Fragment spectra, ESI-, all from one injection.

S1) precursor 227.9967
strong (>30%): 148.0406 [C8H6NO2- (loss of SO3)]
medium (5-30%): 120.0453 [C7H6NO-] 149.0442 227.9968 [precursor]
weak (<5%): 147.0314
Annotation?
Likely formula C8H7NO5S ([M-H]-, ion C8H6NO5S-). Estimated probability 0.99. Elutes at 118 s. Energy setting: 15.
Candidates for C8H7NO5S [M-H]-, with the chance of each: (2-oxo-1,3-dihydroindol-5-yl) hydrogen sulfate, O=C1Cc2cc(OS(=O)(=O)O)ccc2N1 0.22; (5-hydroxy-1H-indol-6-yl) hydrogen sulfate, O=S(=O)(O)Oc1cc2[nH]ccc2cc1O 0.07; O=C1Cc2ccc(OS(=O)(=O)O)cc2N1 (in silico) 0.04; none of these 0.67

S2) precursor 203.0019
strong (>30%): 123.0454 [C7H7O2- (loss of SO3)]
medium (5-30%): 122.0369 124.0483
weak (<5%): 203.0018 [precursor] 108.0214
What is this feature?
Likely formula C7H8O5S ([M-H]-, ion C7H7O5S-). Likely class: Organic sulfuric acids and derivatives. Estimated probability 0.98. Elutes at 184 s. Energy setting: 15.
Candidates for C7H8O5S [M-H]-, with the chance of each: 2-Methoxyphenol sulfate, COc1ccccc1OS(=O)(=O)O 0.26; 3-Methoxyphenol sulfate, COc1cccc(OS(=O)(=O)O)c1 0.07; none of these 0.67

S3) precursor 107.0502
strong (>30%): 107.0502 [precursor]
medium (5-30%): 92.0264 77.0396 [C6H5- (loss of CH2O)]
Which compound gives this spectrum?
Ion formula C7H7O-; adduct and structure open. Estimated probability 0.99. Elutes at 175 s. Energy setting: 15.

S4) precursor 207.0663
strong (>30%): 163.0765 [C10H11O2- (loss of CO2)]
medium (5-30%): 164.0805 122.0376 161.0599 [C10H9O2- (loss of CH2O2)]
weak (<5%): 207.0672 [precursor] 162.0704 91.0551 162.8526
What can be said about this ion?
Ion formula C11H11O4-; adduct and structure open. Estimated probability 1.00. Elutes at 150 s. Energy setting: 15.

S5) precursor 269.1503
strong (>30%): 145.0618 [C5H9N2O3-] 127.0512 [C5H7N2O2-] 207.1501 [C12H19N2O- (loss of CH2O3)] 140.1082 [C8H14NO-] 128.0350 [C5H6NO3-]
medium (5-30%): 109.0404 [C5H5N2O-] 269.1515 [precursor] 208.1540 101.0723 [C4H9N2O-] 84.0454 [C4H6NO-]
Which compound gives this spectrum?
Ion formula C13H21N2O4-; adduct and structure open. Likely class: Carboxylic acids and derivatives. Estimated probability 1.00. Elutes at 276 s. Energy setting: 15.

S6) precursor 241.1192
strong (>30%): 162.0561 [C9H8NO2- (loss of C2H9NO2)] 197.1300 [C10H17N2O2- (loss of CO2)] 147.0327 130.0868 [C6H12NO2-]
medium (5-30%): 241.1187 [precursor] 127.0512 [C5H7N2O2-] 134.0608 [C8H8NO-] 162.0676 163.0785 118.0297 [C7H4NO-]
Annotation?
Tentative composition C11H17N2O4-. Estimated probability 0.54. Elutes at 152 s. Energy setting: 15.
Candidates for C11H18N2O4 [M-H]-, with the chance of each: Pyroglutamylleucine, CC(C)CC(NC(=O)C1CCC(=O)N1)C(=O)O 0.20; CC(C)CC1NC(=O)C(CCC(=O)O)NC1=O 0.04; PyroglutamylIsoleucine, CCC(C)C(NC(=O)C1CCC(=O)N1)C(=O)O 0.04; none of these 0.72

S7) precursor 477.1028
strong (>30%): 301.0713 [C16H13O6-] 477.1029 [precursor]
medium (5-30%): 302.0746 199.0409 [C12H7O3-] 242.0585 113.0244 [C5H5O3-] 345.1554 85.0298 [C4H5O2-] 257.0812 [C15H13O4-] 151.0037
What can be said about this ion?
Likely formula C22H22O12 ([M-H]-, ion C22H21O12-). Likely class: Flavonoids. Estimated probability 0.92. Elutes at 313 s. Energy setting: 15.
Candidates for C22H22O12 [M-H]-, with the chance of each: Hesperetin 7-O-glucuronide, COc1ccc(C2CC(=O)c3c(O)cc(OC4OC(C(=O)O)C(O)C(O)C4O)cc3O2)cc1O 0.10; none of these 0.90

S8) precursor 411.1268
strong (>30%): 167.1081 [C10H15O2-] 113.0239 [C5H5O3-]
medium (5-30%): 96.9590 85.0294 [C4H5O2-] 96.9628 175.0255 [C6H7O6-] 343.1390 332.1885 332.1821 168.1118
Which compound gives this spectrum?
Ion formula C17H24NaO10-; adduct and structure open. Another ion of the same compound would help confirm this. Estimated probability 0.98. Elutes at 390 s. Energy setting: 15.

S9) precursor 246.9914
strong (>30%): 123.0451 [C7H7O2-]
medium (5-30%): 152.0115 108.0213 167.0344 [C8H7O4- (loss of SO3)] 124.0477 122.0372
weak (<5%): 93.0347 203.0019 246.9920 [precursor] 95.0500
What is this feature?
Likely formula C8H8O7S ([M-H]-, ion C8H7O7S-). Likely class: Organic sulfuric acids and derivatives. Estimated probability 0.96. Elutes at 121 s. Energy setting: 15.
Candidates for C8H8O7S [M-H]-, with the chance of each: 2-[4-hydroxy-3-(sulfooxy)phenyl]acetic acid, O=C(O)Cc1ccc(O)c(OS(=O)(=O)O)c1 0.12; Sulfonyloxydihydroxyphenylacetic acid, O=C(O)Cc1ccc(OS(=O)(=O)O)c(O)c1 0.09; none of these 0.79

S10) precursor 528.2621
strong (>30%): 448.3056 [C26H42NO5- (loss of SO3)] 528.2623 [precursor]
medium (5-30%): 449.3092
weak (<5%): 450.3123 404.3153 [C25H42NO3-] 402.3005 96.9597
Identity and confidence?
Likely formula C26H43NO8S ([M-H]-, ion C26H42NO8S-). Likely class: Steroids and steroid derivatives. Estimated probability 0.99. Elutes at 424 s. Energy setting: 15.
Candidates for C26H43NO8S [M-H]-, with the chance of each: CC(CCC(=O)NCC(=O)O)C1CCC2C3C(O)CC4CC(OS(=O)(=O)O)CCC4(C)C3CCC12C 0.17; none of these 0.83

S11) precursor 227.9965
strong (>30%): 148.0406 [C8H6NO2- (loss of SO3)]
medium (5-30%): 120.0460 [C7H6NO-] 149.0439 150.0911 227.9978 [precursor] 92.0498 [C6H6N-]
weak (<5%): 106.0428 147.0304 145.0965
What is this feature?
Likely formula C8H7NO5S ([M-H]-, ion C8H6NO5S-). Estimated probability 0.98. Elutes at 97 s. Energy setting: 15.
Candidates for C8H7NO5S [M-H]-, with the chance of each: (2-oxo-1,3-dihydroindol-5-yl) hydrogen sulfate, O=C1Cc2cc(OS(=O)(=O)O)ccc2N1 0.22; (5-hydroxy-1H-indol-6-yl) hydrogen sulfate, O=S(=O)(O)Oc1cc2[nH]ccc2cc1O 0.07; O=C1Cc2ccc(OS(=O)(=O)O)cc2N1 (in silico) 0.04; none of these 0.67

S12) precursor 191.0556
strong (>30%): 191.0558 [precursor]
medium (5-30%): 85.0297 [C4H5O2-] 127.0395 [C6H7O3- (loss of CH2O2 + H2O)] 93.0338 [C6H5O- (loss of CH6O5)]
weak (<5%): 109.0289 [C6H5O2- (loss of CH6O4)] 173.0452 [C7H9O5- (loss of H2O)] 111.0449 [C6H7O2- (loss of CH4O4)] 171.0301 99.0453 [C5H7O2- (loss of C2H4O4)] 87.0084 [C3H3O3-]
What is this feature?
Putatively Quinic acid (C7H12O6, [M-H]-): C1(O)CC(O)(C(=O)O)CC(O)C1O. (Organooxygen compounds). Elutes at 44 s. Energy setting: 15.

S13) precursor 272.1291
strong (>30%): 272.1290 [precursor] 159.0453 [C10H7O2-]
medium (5-30%): 146.0372 230.1193 [C14H16NO2- (loss of C2H2O)] 160.0484 145.0301 [C9H5O2-] 135.0465 [C8H7O2-]
weak (<5%): 228.1019 [C14H14NO2- (loss of C2H4O)] 187.0406 [C11H7O3- (loss of C5H11N)] 161.0595 [C10H9O2-]
Identity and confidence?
Ion formula C16H18NO3-; adduct and structure open. Estimated probability 1.00. Elutes at 387 s. Energy setting: 15.

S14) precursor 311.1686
strong (>30%): 311.1670 [precursor] 183.0116 [C8H7O3S-]
medium (5-30%): 119.0498 [C8H7O-] 197.0266 [C9H9O3S-] 170.0037
weak (<5%): 198.0392 198.0292 100.9338 205.1582 [C14H21O-] 120.0539
Identity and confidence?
Likely formula C17H28O3S ([M-H]-, ion C17H27O3S-). Likely class: Benzene and substituted derivatives. Estimated probability 0.98. Elutes at 758 s. Energy setting: 15.
Candidates for C17H28O3S [M-H]-, with the chance of each: 4-undecylbenzenesulfonic acid, CCCCCCCCCCCc1ccc(S(=O)(=O)O)cc1 0.16; C11-LAS, CCCCCCC(CCCC)c1ccc(S(=O)(=O)O)cc1 0.12; 4-undecan-3-ylbenzenesulfonic acid, CCCCCCCCC(CC)c1ccc(S(=O)(=O)O)cc1 0.04; none of these 0.68

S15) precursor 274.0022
strong (>30%): 150.0560 [C8H8NO2-] 194.0455 [C9H8NO4- (loss of SO3)] 93.0343 [C6H5O-]
medium (5-30%): 151.0595 274.0019 [precursor] 195.0479 230.0136
weak (<5%): 148.0407 [C8H6NO2-] 195.0310 123.0438
Annotation?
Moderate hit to 4-Hydroxyhippuric acid sulfate, O=C(O)CNC(=O)c1cccc(OS(=O)(=O)O)c1; C9H9NO7S as [M-H]-. The formula is firmer than the structure. Class: Carboxylic acids and derivatives. Elutes at 113 s. Energy setting: 15.

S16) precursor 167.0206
strong (>30%): 167.0219 [precursor] 124.0151 [C4H2N3O2- (loss of HNCO)]
medium (5-30%): 96.0200 [C3H2N3O- (loss of C2HNO2)] 81.1077 97.0050 [C3HN2O2- (loss of C2H2N2O)]
weak (<5%): 97.0228
Which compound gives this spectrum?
Ion formula C5H3N4O3-; adduct and structure open. Likely class: Imidazopyrimidines. Estimated probability 1.00. Elutes at 53 s. Energy setting: 15.

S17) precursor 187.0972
strong (>30%): 125.0970 [C8H13O- (loss of CH2O3)] 123.0820 [C8H11O- (loss of CH2O2 + H2O)]
medium (5-30%): 97.0662 [C6H9O- (loss of C3H6O3)] 107.0508 80.0258 107.0460 163.0787 187.0962 [precursor] 116.1417 126.1011
What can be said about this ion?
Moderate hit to Azelaic acid, O=C(O)CCCCCCCC(=O)O; C9H16O4 as [M-H]-. The formula is firmer than the structure. Lipid shorthand: FA 9:1;O2. Class: Fatty Acyls. Elutes at 256 s. Energy setting: 15.

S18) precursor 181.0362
strong (>30%): 181.0368 [precursor] 138.0302 [C5H4N3O2- (loss of HNCO)]
medium (5-30%): 83.0251 [C3H3N2O- (loss of C3H2N2O2)] 122.0258 108.0456 96.0213 [C3H2N3O- (loss of C3H3NO2)] 138.1427 137.0438 138.0529
weak (<5%): 69.0091 [C2HN2O-]
Annotation?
[M-H]- of C6H6N4O3. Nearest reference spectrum 1-methyluric acid, Cn1c(=O)[nH]c2[nH]c(=O)[nH]c2c1=O; the fit is partial, so an isomer is as likely. Belongs to Organoheterocyclic compounds > Imidazopyrimidines. Elutes at 99 s. Energy setting: 15.

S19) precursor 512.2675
strong (>30%): 432.3117 [C26H42NO4- (loss of SO3)] 512.2684 [precursor]
medium (5-30%): 433.3152 388.3213 [C25H42NO2-]
weak (<5%): 434.3183 74.0244 389.3262
Which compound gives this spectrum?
Best structure, with high confidence: Sulfoglycolithocholic acid, CC(CCC(=O)NCC(=O)O)C1CCC2C3CCC4CC(OS(=O)(=O)O)CCC4(C)C3CCC12C (C26H43NO7S, [M-H]-). Likely class: Steroids and steroid derivatives. Estimated probability 0.91. Elutes at 453 s. Energy setting: 15.
Candidates for C26H43NO7S [M-H]-, with the chance of each: Sulfoglycolithocholic acid, CC(CCC(=O)NCC(=O)O)C1CCC2C3CCC4CC(OS(=O)(=O)O)CCC4(C)C3CCC12C 0.91; none of these 0.09

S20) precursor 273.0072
strong (>30%): 193.0506 [C10H9O4- (loss of SO3)]
medium (5-30%): 194.0539 121.0297 [C7H5O2-]
weak (<5%): 149.0241 [C8H5O3-] 191.0345 [C10H7O4- (loss of H2O3S)] 122.0373 123.0441 150.0309 93.0345 273.0078 [precursor]
Best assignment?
Likely formula C10H10O7S ([M-H]-, ion C10H9O7S-). Estimated probability 0.99. Elutes at 180 s. Energy setting: 15.

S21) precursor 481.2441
strong (>30%): 481.2444 [precursor]
weak (<5%): 463.2345 [C25H35O8- (loss of H2O)] 113.0238 [C5H5O3-] 305.2133 [C19H29O3-] 75.0090 [C2H3O3-] 85.0290 [C4H5O2-] 116.9291
Which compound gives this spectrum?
Likely formula C25H38O9 ([M-H]-, ion C25H37O9-). Likely class: Steroids and steroid derivatives. Estimated probability 0.93. Elutes at 388 s. Energy setting: 15.
Candidates for C25H38O9 [M-H]-, with the chance of each: 11-beta-hydroxyandrosterone-3-glucuronide, CC12CC(O)C3C(CCC4CC(OC5OC(C(=O)O)C(O)C(O)C5O)CCC43C)C1CCC2=O 0.11; CC12CCC3C(CCC4CC(OC5OC(C(=O)O)C(O)C(O)C5O)CC(O)C43C)C1CCC2=O 0.05; none of these 0.84

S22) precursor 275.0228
strong (>30%): 195.0664 [C10H11O4- (loss of SO3)]
medium (5-30%): 135.0450 [C8H7O2-] 136.0527 275.0229 [precursor] 151.0765 [C9H11O2-] 108.0214 196.0697 119.0495 134.0373
weak (<5%): 137.0567
Identity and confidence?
Tentative: Dihydro-ferulic acid sulfate (C10H12O7S, [M-H]-), COc1cc(CCC(=O)O)ccc1OS(=O)(=O)O, or a close isomer. Compound class: Phenylpropanoids and polyketides > Phenylpropanoic acids. Elutes at 134 s. Energy setting: 15.

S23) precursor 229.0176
strong (>30%): 149.0601 [C9H9O2- (loss of SO3)]
medium (5-30%): 153.0549 [C8H9O3- (loss of CO2S)] 150.0631 147.0442 [C9H7O2- (loss of H2O3S)]
weak (<5%): 229.0177 [precursor] 122.0360 202.1711
What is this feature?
Likely formula C9H10O5S ([M-H]-, ion C9H9O5S-). Likely class: Organic sulfuric acids and derivatives. Estimated probability 0.97. Elutes at 314 s. Energy setting: 15.
Candidates for C9H10O5S [M-H]-, with the chance of each: [2-hydroxy-5-(prop-2-en-1-yl)phenyl]oxidanesulfonic acid, C=CCc1ccc(O)c(OS(=O)(=O)O)c1 0.14; 4-allylpyrocatechol sulfate, C=CCc1ccc(OS(=O)(=O)O)c(O)c1 0.07; none of these 0.79

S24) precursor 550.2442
strong (>30%): 550.2474 [precursor] 466.2535 465.2480 413.2164
medium (5-30%): 414.2188 [C17H36NO8S-] 116.9290 136.0534 483.2218 377.2325 241.1769 [C12H26NaO3-]
Identity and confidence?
Likely formula C26H43NO8S ([M+Na-2H]-, ion C26H41NNaO8S-). Likely class: Steroids and steroid derivatives. Another ion of the same compound would help confirm this. Estimated probability 0.93. Elutes at 429 s. Energy setting: 15.

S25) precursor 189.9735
strong (>30%): 189.9738 [precursor] 126.0112 [C6H5ClN- (loss of O2S)]
medium (5-30%): 128.0083 126.9953 [C6H4ClO- (loss of HNOS)] 127.0164 77.9657 79.9805
weak (<5%): 127.0121
Which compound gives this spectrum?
Likely formula C6H6ClNO2S ([M-H]-, ion C6H5ClNO2S-). Likely class: Benzene and substituted derivatives. Estimated probability 0.99. Elutes at 419 s. Energy setting: 15.
Candidates for C6H6ClNO2S [M-H]-, with the chance of each: 4-Chlorobenzenesulfonamide, NS(=O)(=O)c1ccc(Cl)cc1 0.17; none of these 0.83

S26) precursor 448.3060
strong (>30%): 448.3057 [precursor]
medium (5-30%): 402.3000 [C25H40NO3- (loss of CH2O2)]
weak (<5%): 74.0234 [C2H4NO2-] 403.3008 113.0248 [C5H5O3-] 363.1103 167.1056 333.3721 376.2868 [C23H38NO3- (loss of C3H4O2)] 413.2155
Which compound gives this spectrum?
Ion formula C26H42NO5-; adduct and structure open. Estimated probability 0.98. Elutes at 436 s. Energy setting: 15.

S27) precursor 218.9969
strong (>30%): 124.0163
medium (5-30%): 125.0207 139.0406 [C7H7O3- (loss of SO3)] 123.0084 218.9975 [precursor]
weak (<5%): 124.1443 159.0315
Annotation?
Likely formula C7H8O6S ([M-H]-, ion C7H7O6S-). Likely class: Organic sulfuric acids and derivatives. Estimated probability 0.98. Elutes at 142 s. Energy setting: 15.
Candidates for C7H8O6S [M-H]-, with the chance of each: Methylpyrogallol sulfate 1, COc1cccc(O)c1OS(=O)(=O)O 0.09; Methylpyrogallol sulfate 2, COc1cccc(OS(=O)(=O)O)c1O 0.07; 2-methylpyrogallol sulfate, COc1c(O)cccc1OS(=O)(=O)O 0.04; none of these 0.80

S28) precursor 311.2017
strong (>30%): 205.1599 [C14H21O-] 311.2015 [precursor]
medium (5-30%): 93.0349 [C6H5O-] 206.1635
weak (<5%): 183.0123 116.9303 65.0396
What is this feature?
Likely formula C21H28O2 ([M-H]-, ion C21H27O2-). Likely class: Benzene and substituted derivatives. Estimated probability 0.98. Elutes at 557 s. Energy setting: 15.
Candidates for C21H28O2 [M-H]-, with the chance of each: CC(C)(C)c1cc(Cc2ccccc2O)c(O)c(C(C)(C)C)c1 (in silico) 0.14; 2,6-ditert-butyl-4-[(2-hydroxyphenyl)methyl]phenol, CC(C)(C)c1cc(Cc2ccccc2O)cc(C(C)(C)C)c1O 0.09; none of these 0.77

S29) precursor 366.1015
strong (>30%): 271.1210 286.1444 [C17H20NO3- (loss of SO3)] 270.1138 [C16H16NO3- (loss of CH4O3S)]
medium (5-30%): 366.1029 [precursor] 272.1245 287.1483 275.1495 290.1772 275.1555 159.0452 [C10H7O2-]
What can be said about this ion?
Likely formula C17H21NO6S ([M-H]-, ion C17H20NO6S-). Estimated probability 0.97. Elutes at 390 s. Energy setting: 15.
Candidates for C17H21NO6S [M-H]-, with the chance of each: COc1cc(C=CC=CC(=O)N2CCCCC2)ccc1OS(=O)(=O)O (in silico) 0.12; COc1ccc(C=CC=CC(=O)N2CCCCC2)cc1OS(=O)(=O)O (in silico) 0.03; none of these 0.85

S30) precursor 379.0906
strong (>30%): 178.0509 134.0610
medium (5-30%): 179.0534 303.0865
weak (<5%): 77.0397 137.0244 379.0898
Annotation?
Likely formula C18H15F3N2O4 ([M-H]-, ion C18H14F3N2O4-). Likely class: Benzene and substituted derivatives. Estimated probability 0.99. Elutes at 147 s. Energy setting: 15.

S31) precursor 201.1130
strong (>30%): 139.1135 [C9H15O- (loss of CH2O3)] 111.0805 [C7H11O- (loss of C3H6O3)]
medium (5-30%): 140.1161 139.1087 137.0967 [C9H13O- (loss of CH2O2 + H2O)] 81.0362 158.8786 135.0841 108.0559 109.0638
What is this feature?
Ion formula C10H17O4-; adduct and structure open. Likely class: Fatty Acyls. Estimated probability 0.93. Elutes at 368 s. Energy setting: 15.

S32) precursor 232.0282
strong (>30%): 152.0722 [C8H10NO2- (loss of SO3)]
medium (5-30%): 122.0383 153.0739 176.9801 136.0393 [C7H6NO2- (loss of CH4O3S)] 165.0388 167.0342 [C8H7O4- (loss of H3NOS)] 135.0464 [C8H7O2- (loss of H3NO3S)]
weak (<5%): 232.0319 186.9891
What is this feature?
Likely formula C8H11NO5S ([M-H]-, ion C8H10NO5S-). Likely class: Organic sulfuric acids and derivatives. Estimated probability 0.95. Elutes at 86 s. Energy setting: 15.
Candidates for C8H11NO5S [M-H]-, with the chance of each: dopamine 3-O-sulfate, NCCc1ccc(O)c(OS(=O)(=O)O)c1 0.10; dopamine 4-O-sulfate, NCCc1ccc(OS(=O)(=O)O)c(O)c1 0.09; none of these 0.81

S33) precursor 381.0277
strong (>30%): 301.0716 [C16H13O6- (loss of SO3)]
medium (5-30%): 381.0305 [precursor] 302.0732 229.0173 [C9H9O5S-] 286.0486 151.0024 136.0169 201.0206 381.0235 164.0108
What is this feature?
Likely formula C16H14O9S ([M-H]-, ion C16H13O9S-). Estimated probability 0.98. Elutes at 357 s. Energy setting: 15.
Candidates for C16H14O9S [M-H]-, with the chance of each: hesperetin 3'-O-sulfate, COc1ccc(C2CC(=O)c3c(O)cc(O)cc3O2)cc1OS(=O)(=O)O 0.11; COc1cc(C2CC(=O)c3c(O)cc(O)cc3O2)ccc1OS(=O)(=O)O (in silico) 0.03; none of these 0.86

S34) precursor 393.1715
strong (>30%): 325.1842 326.1868 183.0121 [C8H7O3S-]
medium (5-30%): 146.9277 184.0156 132.9058 119.9076 311.1724 253.0834
weak (<5%): 112.9786
Identity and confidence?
Likely formula C18H30O3S ([M-H+HCOONa]-, ion C19H30NaO5S-). Likely class: Benzene and substituted derivatives. Another ion of the same compound would help confirm this. Estimated probability 0.93. Elutes at 486 s. Energy setting: 15.

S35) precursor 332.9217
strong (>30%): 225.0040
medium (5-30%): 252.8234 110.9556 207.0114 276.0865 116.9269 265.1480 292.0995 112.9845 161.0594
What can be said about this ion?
Unassigned. Elutes at 751 s. Energy setting: 15.

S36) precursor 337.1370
strong (>30%): 215.0702 127.0515 [C5H7N2O2-] 269.1507 207.1495
medium (5-30%): 145.0583 [C3H10N2NaO3-] 251.1371 [C11H20N2NaO3- (loss of C3H2O3)] 270.1531 258.1121 [C13H17NNaO3- (loss of CH5NO3)] 245.8792 109.0411 [C5H5N2O-]
Best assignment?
Likely formula C13H22N2O4 ([M-H+HCOONa]-, ion C14H22N2NaO6-). Likely class: Carboxylic acids and derivatives. Another ion of the same compound would help confirm this. Estimated probability 0.92. Elutes at 269 s. Energy setting: 15.

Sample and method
Instrument: Waters SYNAPT G2-S
